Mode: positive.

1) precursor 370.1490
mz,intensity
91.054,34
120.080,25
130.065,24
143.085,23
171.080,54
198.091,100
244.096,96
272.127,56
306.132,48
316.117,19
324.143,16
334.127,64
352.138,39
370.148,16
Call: C17H24NO8+; most likely C17H23NO8 as [M+H]+. No structure assigned. (p = 0.94). Retention time: 112 s.
Peak assignments: 370.148: C17H24NO8+ precursor | 352.138: C17H22NO7+ (loss of H2O) | 334.127: C17H20NO6+ (loss of 2 H2O) | 324.143: C16H22NO6+ (loss of CH2O2) | 316.117: C17H18NO5+ (loss of 3 H2O) | 306.132: C16H20NO5+ (loss of CH2O2 + H2O) | 272.127: C16H18NO3+ (loss of CH6O5) | 244.096: C14H14NO3+ | 198.091: C13H12NO+ | 171.080: C12H11O+ | 143.085: C11H11+ | 130.065: C9H8N+ | 120.080: C8H10N+ | 91.054: C7H7+

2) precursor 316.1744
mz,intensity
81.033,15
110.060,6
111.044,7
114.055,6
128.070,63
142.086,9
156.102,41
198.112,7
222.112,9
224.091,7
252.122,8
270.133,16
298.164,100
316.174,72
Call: Best ion formula, uncertain: C15H26NO6+. (p = 0.59). Retention time: 112 s.
Peak assignments: 316.174: C15H26NO6+ precursor | 298.164: C15H24NO5+ (loss of H2O) | 270.133: C13H20NO5+ (loss of C2H6O) | 252.122: C13H18NO4+ (loss of C2H8O2) | 222.112: C12H16NO3+ (loss of C3H10O3) | 198.112: C10H16NO3+ | 156.102: C8H14NO2+ | 142.086: C7H12NO2+ | 128.070: C6H10NO2+ | 114.055: C5H8NO2+ | 111.044: C6H7O2+ | 110.060: C6H8NO+ | 81.033: C5H5O+

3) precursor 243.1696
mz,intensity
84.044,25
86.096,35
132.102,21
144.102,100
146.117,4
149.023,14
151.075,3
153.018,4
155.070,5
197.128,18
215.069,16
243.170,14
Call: Composition C12H23N2O3+; not identified further. Class: Carboxylic acids and derivatives. (p = 0.95). Retention time: 113 s.
Peak assignments: 243.170: C12H23N2O3+ precursor | 197.128: C10H17N2O2+ (loss of C2H6O) | 155.070: C8H11O3+ (loss of C4H12N2) | 144.102: C7H14NO2+ (loss of C5H9NO) | 132.102: C6H14NO2+ | 86.096: C5H12N+ | 84.044: C4H6NO+

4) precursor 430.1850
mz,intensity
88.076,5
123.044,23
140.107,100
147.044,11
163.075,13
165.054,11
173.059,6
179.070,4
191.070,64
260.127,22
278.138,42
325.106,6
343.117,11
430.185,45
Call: C23H28NO7+; most likely C23H27NO7 as [M+H]+. No structure assigned. (p = 0.84). Retention time: 113 s.
Peak assignments: 430.185: C23H28NO7+ precursor | 343.117: C19H19O6+ (loss of C4H9NO) | 325.106: C19H17O5+ | 278.138: C15H20NO4+ | 260.127: C15H18NO3+ | 191.070: C11H11O3+ | 173.059: C11H9O2+ | 165.054: C9H9O3+ | 163.075: C10H11O2+ | 147.044: C9H7O2+ | 140.107: C8H14NO+ | 123.044: C7H7O2+ | 88.076: C4H10NO+

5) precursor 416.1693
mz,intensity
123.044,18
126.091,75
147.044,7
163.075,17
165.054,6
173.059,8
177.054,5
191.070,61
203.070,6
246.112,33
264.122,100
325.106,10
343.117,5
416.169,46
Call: Composition C22H26NO7+; not identified further. Class: Flavonoids. (p = 1.00). Retention time: 114 s.
Peak assignments: 416.169: C22H26NO7+ precursor | 343.117: C19H19O6+ (loss of C3H7NO) | 325.106: C19H17O5+ (loss of C3H9NO2) | 264.122: C14H18NO4+ | 246.112: C14H16NO3+ | 203.070: C12H11O3+ | 191.070: C11H11O3+ | 177.054: C10H9O3+ | 173.059: C11H9O2+ | 165.054: C9H9O3+ | 163.075: C10H11O2+ | 147.044: C9H7O2+ | 126.091: C7H12NO+ | 123.044: C7H7O2+

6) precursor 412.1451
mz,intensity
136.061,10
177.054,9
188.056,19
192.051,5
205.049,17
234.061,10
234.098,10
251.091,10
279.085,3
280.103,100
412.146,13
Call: C16H22N5O8+; most likely C16H21N5O8 as [M+H]+. No structure assigned. Class: Purine nucleosides. (p = 0.96). Retention time: 114 s.
Candidates for C16H21N5O8 [M+H]+, with the chance of each: CCOC(=O)CC(Nc1ncnc2c1ncn2C1OC(CO)C(O)C1O)C(=O)O (in silico) 17% | CCOC(=O)C(CC(=O)O)Nc1ncnc2c1ncn2C1OC(CO)C(O)C1O (in silico) 5% | not listed 78%
Peak assignments: 412.146: C16H22N5O8+ precursor | 280.103: C11H14N5O4+ | 251.091: C13H15O5+ | 234.098: C10H12N5O2+ | 234.061: C9H8N5O3+ | 205.049: C11H9O4+ | 192.051: C7H6N5O2+ | 188.056: C8H6N5O+ | 177.054: C10H9O3+ | 136.061: C5H6N5+

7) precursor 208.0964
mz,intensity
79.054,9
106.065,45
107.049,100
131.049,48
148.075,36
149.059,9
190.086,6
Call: Composition C11H14NO3+; not identified further. Class: Phenylpropanoic acids. (p = 1.00). Retention time: 115 s.
Peak assignments: 190.086: C11H12NO2+ (loss of H2O) | 149.059: C9H9O2+ (loss of C2H5NO) | 148.075: C9H10NO+ (loss of C2H4O2) | 131.049: C9H7O+ (loss of C2H7NO2) | 107.049: C7H7O+ | 106.065: C7H8N+ | 79.054: C6H7+

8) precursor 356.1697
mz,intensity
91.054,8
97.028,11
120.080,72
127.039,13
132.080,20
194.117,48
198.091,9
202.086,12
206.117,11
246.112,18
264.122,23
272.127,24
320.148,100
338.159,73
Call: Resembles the [M+H]+ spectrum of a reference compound (O=CC(NC(Cc1ccccc1)C(=O)O)C(O)C(O)C(O)CO, m/z 328.1391); the precursor differs by +C2H4. Ion C17H26NO7+, neutral C17H25NO7. The link is tentative. Retention time: 116 s.
Peak assignments: 338.159: C17H24NO6+ (loss of H2O) | 320.148: C17H22NO5+ (loss of 2 H2O) | 272.127: C16H18NO3+ (loss of CH8O4) | 264.122: C14H18NO4+ (loss of C3H8O3) | 246.112: C14H16NO3+ | 206.117: C12H16NO2+ | 194.117: C11H16NO2+ | 132.080: C9H10N+ | 127.039: C6H7O3+ | 120.080: C8H10N+ | 97.028: C5H5O2+ | 91.054: C7H7+

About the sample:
Mass spectrometer: Q Exactive
Run details: extract: methanol-water (1:1); run type: standard; material: wine stain extract; method: C18 reverse phase, ESI positive, Q Exactive
Data set: phase2 1000 teeth
MassIVE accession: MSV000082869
